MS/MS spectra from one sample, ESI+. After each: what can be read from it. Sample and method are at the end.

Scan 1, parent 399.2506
top (above 60% of base peak): 199.0725 [C6H16O5P+]
mid (5-25%): 98.9841 [H4O4P+]; 101.0961 [C6H13O+]; 111.0440; 124.9997 [C2H6O4P+]; 143.0103 [C2H8O5P+]; 299.1614 [C12H28O6P+]; 343.1299
low (below 5%): 101.0598; 129.0547; 243.0988 [C8H20O6P+]; 296.2939; 375.1564
-> [M+H]+ of C18H39O7P. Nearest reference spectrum Tri(butoxyethyl)phosphate, CCCCOCCOP(=O)(OCCOCCCC)OCCOCCCC; the fit is partial, so an isomer is as likely. It comes off at 718 s.

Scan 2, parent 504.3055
top (above 60% of base peak): 461.2635 [C21H43NaO7P+ (C2H5N lost)]
mid (5-25%): 341.3049 [C21H41O3+]; 443.2526 [C21H41NaO6P+ (C2H7NO lost)]
low (below 5%): 120.9661; 145.9977 [C2H6NNaO3P+]; 195.0026 [C3H9NaO6P+]; 311.2944; 381.2968 [C21H42NaO4+]; 445.2689 [C21H43NaO6P+ (C2H5NO lost)]; 504.3027 [precursor]
-> Lipid LPE 18:0 (C23H48NO7P, [M+Na]+), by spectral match. It comes off at 1363 s.

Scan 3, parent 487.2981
top (above 60% of base peak): 375.1718 [C21H28O4P+]
mid (5-25%): 319.1092 [C17H20O4P+]; 431.2339 [C25H36O4P+ (C4H8 lost)]
-> C29H44O4P+; most likely C29H43O4P as [M+H]+. No structure assigned. Class: Organic phosphoric acids and derivatives. (p = 0.93). It comes off at 711 s.
Chance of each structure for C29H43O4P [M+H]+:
- CC(C)(C)c1cc2c(c(C(C)(C)C)c1)OP(=O)(O)Oc1c(cc(C(C)(C)C)cc1C(C)(C)C)C2 48%
- CC(C)(C)c1ccc2c(C(C)(C)C)c1Cc1c(C(C)(C)C)ccc(c1C(C)(C)C)OP(=O)(O)O2 4%
- COP1(=O)Oc2c(cc(C(C)(C)C)cc2C(C)(C)C)-c2cc(C(C)(C)C)cc(C(C)(C)C)c2O1 4%
- CC(C)(C)c1cc2c(c(C(C)(C)C)c1)Cc1c(cc(C(C)(C)C)cc1C(C)(C)C)OP(=O)(O)O2 4%
- other 40%

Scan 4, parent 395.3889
top (above 60% of base peak): 109.1013 [C8H13+]; 123.1169 [C9H15+]
high (25-60%): 95.0857 [C7H11+]; 97.1013 [C7H13+]; 111.1169 [C8H15+]; 137.1325 [C10H17+]; 151.1481 [C11H19+]
mid (5-25%): 121.1012 [C9H13+]; 125.1324 [C9H17+]; 127.1118 [C8H15O+]; 149.1324 [C11H17+]; 165.1638 [C12H21+]; 191.1790 [C14H23+]; 193.1951 [C14H25+]
-> C26H51O2+; most likely C26H50O2 as [M+H]+. No structure assigned. (p = 0.80). It comes off at 1668 s.

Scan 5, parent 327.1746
top (above 60% of base peak): 207.1166 [C16H15+]
high (25-60%): 98.9842; 105.0336 [C7H5O+]; 105.0700 [C8H9+]; 129.0699 [C10H9+]; 231.1168 [C18H15+ (C6H8O lost)]; 327.1725 [precursor]
mid (5-25%): 91.0543 [C7H7+]; 107.0490 [C7H7O+]; 131.0855 [C10H11+]; 205.1010 [C16H13+]; 221.0957 [C16H13O+]; 249.1272 [C18H17O+ (C6H6 lost)]; 309.1637 [C24H21+ (H2O lost)]
-> Ion formula probably C24H23O+. (p = 0.78). It comes off at 916 s.

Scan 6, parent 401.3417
top (above 60% of base peak): 383.3307 [C27H43O+ (H2O lost)]; 401.3413 [precursor]
high (25-60%): 177.1273 [C12H17O+]
mid (5-25%): 95.0857 [C7H11+]; 97.0649 [C6H9O+]; 149.0960 [C10H13O+]; 175.1116 [C12H15O+]; 207.2104 [C15H27+]; 215.1427; 257.1898 [C18H25O+]; 271.2054 [C19H27O+]; 311.2945; 312.2979; 365.3201 [C27H41+ (2 H2O lost)]
-> Formula C27H44O2, ion [M+H]+. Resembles 7-alpha-hydroxy-4-cholesten-3-one (C12CCC(C(C)CCCC(C)C)C1(C)CCC1C2C(O)CC2=CC(=O)CCC21C) but not peak for peak; possibly an isomer. The spectrum does not separate it from 7alpha-Hydroxy-4-cholesten-3-one (CC(C)CCCC(C)C1CCC2C3C(O)C=C4CC(=O)CCC4(C)C3CCC12C). It comes off at 1716 s.

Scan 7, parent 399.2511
top (above 60% of base peak): 199.0726 [C6H16O5P+]
mid (5-25%): 98.9842 [H4O4P+]; 101.0961 [C6H13O+ (*CCOCCCC)]; 124.9996 [C2H6O4P+]; 143.0103 [C2H8O5P+]; 299.1616 [C12H28O6P+ (*OP(=O)(OCCOCCCC)OCCOCCCC)]
low (below 5%): 243.0988 [C8H20O6P+]
-> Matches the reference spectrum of Tri(butoxyethyl)phosphate. Formula C18H39O7P, ion [M+H]+, structure CCCCOCCOP(=O)(OCCOCCCC)OCCOCCCC. It comes off at 781 s.

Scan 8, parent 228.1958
top (above 60% of base peak): 175.1481 [C13H19+ (2 H2O + NH3 lost)]
high (25-60%): 95.0857 [C7H11+]; 109.1013 [C8H13+]; 193.1585 [C13H21O+ (H2O + NH3 lost)]; 210.1849 [C13H24NO+ (H2O lost)]; 228.1958 [precursor]
mid (5-25%): 97.1013 [C7H13+]; 111.0805 [C7H11O+]; 119.0856 [C9H11+]; 133.1012 [C10H13+ (C3H13NO2 lost)]; 137.0960; 147.1167 [C11H15+ (C2H11NO2 lost)]; 151.1481 [C11H19+ (C2H7NO2 lost)]; 211.1690 [C13H23O2+ (NH3 lost)]
-> Ion formula C13H26NO2+; adduct and structure open. (p = 1.00). It comes off at 1465 s.

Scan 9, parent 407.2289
top (above 60% of base peak): 111.1169 [C8H15+]; 136.9726 [C3H5O2S2+]
mid (5-25%): 106.9622 [C2H3OS2+]; 108.9776 [C2H5OS2+]; 164.9672 [C4H5O3S2+]; 182.9780 [C4H7O4S2+]
low (below 5%): 295.1041
-> C20H39O4S2+; most likely C20H38O4S2 as [M+H]+. No structure assigned. (p = 0.97). It comes off at 1714 s.
Chance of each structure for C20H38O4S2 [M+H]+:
- CCCCC(CC)COC(=O)CSSCC(=O)OCC(CC)CCCC 14%
- CC(C)CCCCCOC(=O)CSSCC(=O)OCCCCCC(C)C 12%
- octyl 2-[(2-octoxy-2-oxoethyl)disulfanyl]acetate, CCCCCCCCOC(=O)CSSCC(=O)OCCCCCCCC 6%
- other 68%

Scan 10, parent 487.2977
top (above 60% of base peak): 375.1716 [C21H28O4P+]
mid (5-25%): 319.1091 [C17H20O4P+]; 431.2340 [C25H36O4P+ (C4H8 lost)]
-> C29H44O4P+; most likely C29H43O4P as [M+H]+. No structure assigned. Class: Organic phosphoric acids and derivatives. (p = 0.94). It comes off at 648 s.
Chance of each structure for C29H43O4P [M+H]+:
- CC(C)(C)c1cc2c(c(C(C)(C)C)c1)OP(=O)(O)Oc1c(cc(C(C)(C)C)cc1C(C)(C)C)C2 48%
- CC(C)(C)c1ccc2c(C(C)(C)C)c1Cc1c(C(C)(C)C)ccc(c1C(C)(C)C)OP(=O)(O)O2 4%
- COP1(=O)Oc2c(cc(C(C)(C)C)cc2C(C)(C)C)-c2cc(C(C)(C)C)cc(C(C)(C)C)c2O1 4%
- CC(C)(C)c1cc2c(c(C(C)(C)C)c1)Cc1c(cc(C(C)(C)C)cc1C(C)(C)C)OP(=O)(O)O2 4%
- other 40%

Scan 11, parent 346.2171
top (above 60% of base peak): 91.0543 [C7H7+]; 117.0699 [C9H9+]; 207.1166 [C16H15+]
high (25-60%): 129.0699 [C10H9+]
mid (5-25%): 105.0704 [C8H9+]; 108.0446 [C6H6NO+]; 193.1011 [C15H13+]
low (below 5%): 102.1081; 230.0632; 242.3008
-> Ion formula probably C24H28NO+. (p = 0.60). It comes off at 856 s.

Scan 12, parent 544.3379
top (above 60% of base peak): 485.2636 [C23H43NaO7P+ (C3H9N lost)]
high (25-60%): 104.1070 [C5H14NO+]
mid (5-25%): 146.9817 [C2H5NaO4P+]; 339.2892 [C21H39O3+]; 544.3365 [precursor]
low (below 5%): 488.1643
-> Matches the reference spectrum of LPC 18:1: C26H52NO7P, ion [M+Na]+. Double-bond position and branching are not determined. It comes off at 1110 s.

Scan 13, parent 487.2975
top (above 60% of base peak): 375.1714 [C21H28O4P+]
mid (5-25%): 319.1092 [C17H20O4P+]; 431.2336 [C25H36O4P+ (C4H8 lost)]
-> C29H44O4P+; most likely C29H43O4P as [M+H]+. No structure assigned. Class: Organic phosphoric acids and derivatives. (p = 0.93). It comes off at 979 s.
Chance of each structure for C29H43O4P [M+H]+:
- CC(C)(C)c1cc2c(c(C(C)(C)C)c1)OP(=O)(O)Oc1c(cc(C(C)(C)C)cc1C(C)(C)C)C2 48%
- CC(C)(C)c1ccc2c(C(C)(C)C)c1Cc1c(C(C)(C)C)ccc(c1C(C)(C)C)OP(=O)(O)O2 4%
- COP1(=O)Oc2c(cc(C(C)(C)C)cc2C(C)(C)C)-c2cc(C(C)(C)C)cc(C(C)(C)C)c2O1 4%
- CC(C)(C)c1cc2c(c(C(C)(C)C)c1)Cc1c(cc(C(C)(C)C)cc1C(C)(C)C)OP(=O)(O)O2 4%
- other 40%

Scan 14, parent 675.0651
top (above 60% of base peak): 184.0729 [C9H12O4+•]
high (25-60%): 675.0636 [precursor]
mid (5-25%): 657.0531 [C23H25BrF3N2O12+ (H2O lost)]
low (below 5%): 185.0762; 563.1558; 615.0410
-> Best formula C23H26BrF3N2O13 as [M+H]+; not identified further. It comes off at 1078 s.

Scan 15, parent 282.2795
top (above 60% of base peak): 282.2789 [precursor]
high (25-60%): 247.2419 [C18H31+ (H2O + NH3 lost)]; 265.2523 [C18H33O+ (NH3 lost)]
mid (5-25%): 95.0856 [C7H11+]; 97.1013 [C7H13+]; 100.0758 [C5H10NO+]; 109.1012 [C8H13+]; 111.1168 [C8H15+]; 114.0914 [C6H12NO+]; 121.1012 [C9H13+]; 128.1070 [C7H14NO+]; 135.1169 [C10H15+]; 149.1323 [C11H17+]; 163.1480
-> Lipid FA 18:1 amide (C18H35NO, [M+H]+), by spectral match. Double-bond position and branching are not determined. It comes off at 1447 s.

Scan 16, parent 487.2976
top (above 60% of base peak): 375.1719 [C21H28O4P+]
mid (5-25%): 319.1093 [C17H20O4P+]; 431.2343 [C25H36O4P+ (C4H8 lost)]
-> C29H44O4P+; most likely C29H43O4P as [M+H]+. No structure assigned. (p = 0.94). It comes off at 838 s.
Chance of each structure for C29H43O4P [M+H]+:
- CC(C)(C)c1cc2c(c(C(C)(C)C)c1)OP(=O)(O)Oc1c(cc(C(C)(C)C)cc1C(C)(C)C)C2 48%
- CC(C)(C)c1ccc2c(C(C)(C)C)c1Cc1c(C(C)(C)C)ccc(c1C(C)(C)C)OP(=O)(O)O2 4%
- COP1(=O)Oc2c(cc(C(C)(C)C)cc2C(C)(C)C)-c2cc(C(C)(C)C)cc(C(C)(C)C)c2O1 4%
- CC(C)(C)c1cc2c(c(C(C)(C)C)c1)Cc1c(cc(C(C)(C)C)cc1C(C)(C)C)OP(=O)(O)O2 4%
- other 40%

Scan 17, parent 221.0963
top (above 60% of base peak): 221.0960 [precursor]
mid (5-25%): 115.0543 [C9H7+]; 143.0856; 178.0777 [C14H10+•]; 193.1011 [C15H13+ (CO lost)]
low (below 5%): 91.0544 [C7H7+]; 105.0337 [C7H5O+]; 105.0700 [C8H9+]; 128.0621; 143.0496 [C10H7O+ (C6H6 lost)]; 179.0854 [C14H11+ (C2H2O lost)]; 203.0854 [C16H11+ (H2O lost)]
-> Ion formula C16H13O+; adduct and structure open. (p = 1.00). It comes off at 727 s.

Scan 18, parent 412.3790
top (above 60% of base peak): 412.3789 [precursor]
high (25-60%): 312.2900 [C19H38NO2+]
mid (5-25%): 255.2319 [C16H31O2+]; 272.2586 [C16H34NO2+]
low (below 5%): 123.1170; 301.1411; 356.3163 [C21H42NO3+ (C4H8 lost)]
-> C25H50NO3+; most likely C25H49NO3 as [M+H]+. No structure assigned. (p = 0.88). It comes off at 1898 s.
Chance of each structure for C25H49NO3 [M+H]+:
- CCCCCCCCCCCCCC(=O)OCCN1C(C)(C)CC(O)CC1(C)C (in silico) 18%
- other 82%

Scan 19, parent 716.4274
top (above 60% of base peak): 184.0733 [C5H15NO4P+]
high (25-60%): 191.1430 [C13H19O+]; 511.0889
mid (5-25%): 135.0807 [C9H11O+]; 151.0754 [C9H11O2+]; 207.1380 [C13H19O2+]; 330.9611; 495.0609; 509.0920; 510.0932; 529.0999
low (below 5%): 494.0716; 527.1095; 528.1023
-> Fragments are those of a phosphatidylcholine. Mass fits PC 32:9, C40H62NO8P, as [M+H]+. Sum composition; the individual chains are not resolved. It comes off at 1580 s.

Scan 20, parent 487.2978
top (above 60% of base peak): 375.1719 [C21H28O4P+]
mid (5-25%): 319.1092 [C17H20O4P+]; 431.2342 [C25H36O4P+ (C4H8 lost)]
-> C29H44O4P+; most likely C29H43O4P as [M+H]+. No structure assigned. Class: Organic phosphoric acids and derivatives. (p = 0.94). It comes off at 775 s.
Chance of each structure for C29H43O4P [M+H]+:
- CC(C)(C)c1cc2c(c(C(C)(C)C)c1)OP(=O)(O)Oc1c(cc(C(C)(C)C)cc1C(C)(C)C)C2 48%
- CC(C)(C)c1ccc2c(C(C)(C)C)c1Cc1c(C(C)(C)C)ccc(c1C(C)(C)C)OP(=O)(O)O2 4%
- COP1(=O)Oc2c(cc(C(C)(C)C)cc2C(C)(C)C)-c2cc(C(C)(C)C)cc(C(C)(C)C)c2O1 4%
- CC(C)(C)c1cc2c(c(C(C)(C)C)c1)Cc1c(cc(C(C)(C)C)cc1C(C)(C)C)OP(=O)(O)O2 4%
- other 40%

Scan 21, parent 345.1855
top (above 60% of base peak): 131.0856 [C10H11+]
high (25-60%): 223.1115 [C16H15O+]
mid (5-25%): 91.0544 [C7H7+]; 105.0336 [C7H5O+]; 105.0700 [C8H9+]; 107.0492 [C7H7O+]; 117.0699 [C9H9+]; 129.0700 [C10H9+]; 133.0648 [C9H9O+]; 145.0649 [C10H9O+]; 147.0805 [C10H11O+]; 209.0959 [C15H13O+]; 233.1323 [C18H17+]; 251.1429 [C18H19O+ (C6H6O lost)]
-> Ion formula probably C24H25O2+. (p = 0.84). It comes off at 761 s.

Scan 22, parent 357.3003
top (above 60% of base peak): 105.0335 [C7H5O+]; 115.0389 [C5H7O3+]
high (25-60%): 91.0543 [C7H7+]; 287.0073
mid (5-25%): 119.0852 [C9H11+]; 133.0489 [C5H9O4+]; 226.1628; 226.9529; 237.0901; 293.1333; 316.8562; 341.0139
low (below 5%): 219.1458; 244.1188
-> C21H41O4+; most likely C21H40O4 as [M+H]+. No structure assigned. (p = 0.93). It comes off at 562 s.

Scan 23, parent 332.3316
top (above 60% of base peak): 332.3312 [precursor]
mid (5-25%): 91.0544 [C7H7+]; 119.0856 [C9H11+]; 136.1121 [C9H14N+]; 212.2372 [C14H30N+]; 240.2683 [C16H34N+ (C7H8 lost)]
low (below 5%): 134.0964; 248.2006; 290.2478
-> Ion formula C23H42N+; adduct and structure open. Class: Benzene and substituted derivatives. (p = 1.00). It comes off at 939 s.

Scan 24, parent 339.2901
top (above 60% of base peak): 339.2899 [precursor]
mid (5-25%): 95.0856 [C7H11+]; 97.1013 [C7H13+]; 107.0856 [C8H11+]; 109.1013 [C8H13+]; 111.1168 [C8H15+]; 121.1012 [C9H13+]; 123.1168 [C9H15+]; 135.1168 [C10H15+]; 149.1323 [C11H17+]; 163.1478 [C12H19+]; 247.2420 [C18H31+ (C3H8O3 lost)]; 265.2524 [C18H33O+ (C3H6O2 lost)]
low (below 5%): 177.1637 [C13H21+]
-> Ion formula C21H39O3+; adduct and structure open. (p = 1.00). It comes off at 1409 s.

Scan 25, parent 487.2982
top (above 60% of base peak): 375.1714 [C21H28O4P+]
mid (5-25%): 319.1089 [C17H20O4P+]; 431.2335 [C25H36O4P+ (C4H8 lost)]
low (below 5%): 487.2916 [precursor]
-> C29H44O4P+; most likely C29H43O4P as [M+H]+. No structure assigned. (p = 0.92). It comes off at 912 s.
Chance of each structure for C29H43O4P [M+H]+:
- CC(C)(C)c1cc2c(c(C(C)(C)C)c1)OP(=O)(O)Oc1c(cc(C(C)(C)C)cc1C(C)(C)C)C2 47%
- CC(C)(C)c1ccc2c(C(C)(C)C)c1Cc1c(C(C)(C)C)ccc(c1C(C)(C)C)OP(=O)(O)O2 4%
- COP1(=O)Oc2c(cc(C(C)(C)C)cc2C(C)(C)C)-c2cc(C(C)(C)C)cc(C(C)(C)C)c2O1 4%
- CC(C)(C)c1cc2c(c(C(C)(C)C)c1)Cc1c(cc(C(C)(C)C)cc1C(C)(C)C)OP(=O)(O)O2 4%
- other 41%

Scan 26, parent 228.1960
top (above 60% of base peak): 175.1481 [C13H19+ (2 H2O + NH3 lost)]
high (25-60%): 95.0857 [C7H11+]; 109.1013 [C8H13+]; 193.1585 [C13H21O+ (H2O + NH3 lost)]; 210.1849 [C13H24NO+ (H2O lost)]; 228.1957 [precursor]
mid (5-25%): 97.1013 [C7H13+]; 111.0805 [C7H11O+]; 119.0856 [C9H11+]; 133.1012 [C10H13+ (C3H13NO2 lost)]; 137.0961; 147.1167 [C11H15+ (C2H11NO2 lost)]; 151.1481 [C11H19+ (C2H7NO2 lost)]; 211.1690 [C13H23O2+ (NH3 lost)]
-> Ion formula C13H26NO2+; adduct and structure open. (p = 1.00). It comes off at 1543 s.

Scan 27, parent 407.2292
top (above 60% of base peak): 136.9725 [C3H5O2S2+]
high (25-60%): 111.1168 [C8H15+]
mid (5-25%): 106.9618 [C2H3OS2+]; 108.9777 [C2H5OS2+]; 164.9672 [C4H5O3S2+]; 182.9777 [C4H7O4S2+]
low (below 5%): 95.0853; 109.1010; 333.2046
-> C20H39O4S2+; most likely C20H38O4S2 as [M+H]+. No structure assigned. (p = 0.97). It comes off at 1652 s.
Chance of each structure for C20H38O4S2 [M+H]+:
- CCCCC(CC)COC(=O)CSSCC(=O)OCC(CC)CCCC 14%
- CC(C)CCCCCOC(=O)CSSCC(=O)OCCCCCC(C)C 12%
- octyl 2-[(2-octoxy-2-oxoethyl)disulfanyl]acetate, CCCCCCCCOC(=O)CSSCC(=O)OCCCCCCCC 6%
- other 68%

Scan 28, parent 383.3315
top (above 60% of base peak): 383.3308 [precursor]
high (25-60%): 365.3199 [C27H41+ (H2O lost)]
mid (5-25%): 95.0857 [C7H11+]; 109.1012 [C8H13+]; 157.1010 [C12H13+]; 175.1116 [C12H15O+]; 323.2252
low (below 5%): 97.1013 [C7H13+]; 145.1012 [C11H13+]; 147.1164 [C11H15+]; 159.1167 [C12H15+]; 189.1270 [C13H17O+]; 253.1950 [C19H25+]; 341.2359
-> Ion formula C27H43O+; adduct and structure open. (p = 0.99). It comes off at 1860 s.
Chance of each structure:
- cholestan-6-oxo-3,5-diol (LMST01010126), CC(C)CCCC(C)C1CCC2C3CC(=O)C4(O)CC(O)CCC4(C)C3CCC12C as [M+H-2H2O]+ 9%
- CC(C)CCCC(C)C1CCC2C3=CC=C4CC(=O)CCC4(C)C3CCC21C as [M+H]+ 8%
- other 83%

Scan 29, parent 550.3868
top (above 60% of base peak): 184.0732 [C5H15NO4P+]
high (25-60%): 104.1071 [C5H14NO+]
mid (5-25%): 532.3761 [C28H55NO6P+ (H2O lost)]; 550.3866 [precursor]
-> [M+H]+ of LPC 20:1, C28H56NO7P (rule-based lipid annotation). It comes off at 1368 s.

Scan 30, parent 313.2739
top (above 60% of base peak): 313.2735 [precursor]
mid (5-25%): 95.0856 [C7H11+]; 109.1012 [C8H13+]; 257.2473 [C16H33O2+ (C3H4O lost)]
low (below 5%): 97.1012 [C7H13+]; 101.0599 [C5H9O2+]; 103.0754 [C5H11O2+]; 111.0442 [C6H7O2+]; 111.1169 [C8H15+]; 123.1168 [C9H15+]; 129.0545 [C6H9O3+]; 137.1324 [C10H17+]; 221.2265 [C16H29+ (C3H8O3 lost)]; 239.2363 [C16H31O+ (C3H6O2 lost)]
-> Ion formula C19H37O3+; adduct and structure open. (p = 1.00). It comes off at 1354 s.

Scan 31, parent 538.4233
top (above 60% of base peak): 104.1071 [C5H14NO+]
high (25-60%): 538.4226 [precursor]
mid (5-25%): 167.9796; 184.0732 [C5H15NO4P+]; 419.8521; 478.8658
low (below 5%): 124.9999; 322.9146; 477.2714
-> C28H61NO6P+; most likely C28H60NO6P as [M+H]+. No structure assigned. (p = 0.98). It comes off at 1852 s.

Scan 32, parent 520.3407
top (above 60% of base peak): 184.0730 [C5H15NO4P+]
high (25-60%): 104.1071 [C5H14NO+]
mid (5-25%): 502.3287 [C26H49NO6P+ (H2O lost)]; 520.3392 [precursor]
low (below 5%): 337.2733
-> LPC 18:2, C26H50NO7P, [M+H]+; lysophosphatidylcholine by its class-specific fragments. The chain is known only by its carbons and double bonds. It comes off at 910 s.

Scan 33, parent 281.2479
top (above 60% of base peak): 95.0857 [C7H11+]; 97.1014 [C7H13+]; 109.1014 [C8H13+]; 281.2460 [precursor]
high (25-60%): 111.1171 [C8H15+]; 121.1015 [C9H13+]; 123.1169 [C9H15+]; 135.1168 [C10H15+]; 137.1327 [C10H17+]; 147.1168 [C11H15+]; 149.1326 [C11H17+]; 245.2258 [C18H29+ (2 H2O lost)]; 263.2361 [C18H31O+ (H2O lost)]; 265.0200
-> Ion formula C18H33O2+; adduct and structure open. (p = 1.00). It comes off at 786 s.

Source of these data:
Species: Homo sapiens
Acquired on: LTQ Orbitrap Velos
Preparation in this study: MPLEx chloroform/methanol extraction of cell monolayers; lipid (organic) phase analysed by LC-MS/MS on an LTQ Orbitrap Velos, positive mode, C18 (HSST3) column.
Material: cultured lung cells, lipid extract
Strain: Calu-3
Treatment: mock infection
Method: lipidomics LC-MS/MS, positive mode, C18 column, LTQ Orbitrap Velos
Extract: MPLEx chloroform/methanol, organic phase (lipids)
Time: 7 h
Study: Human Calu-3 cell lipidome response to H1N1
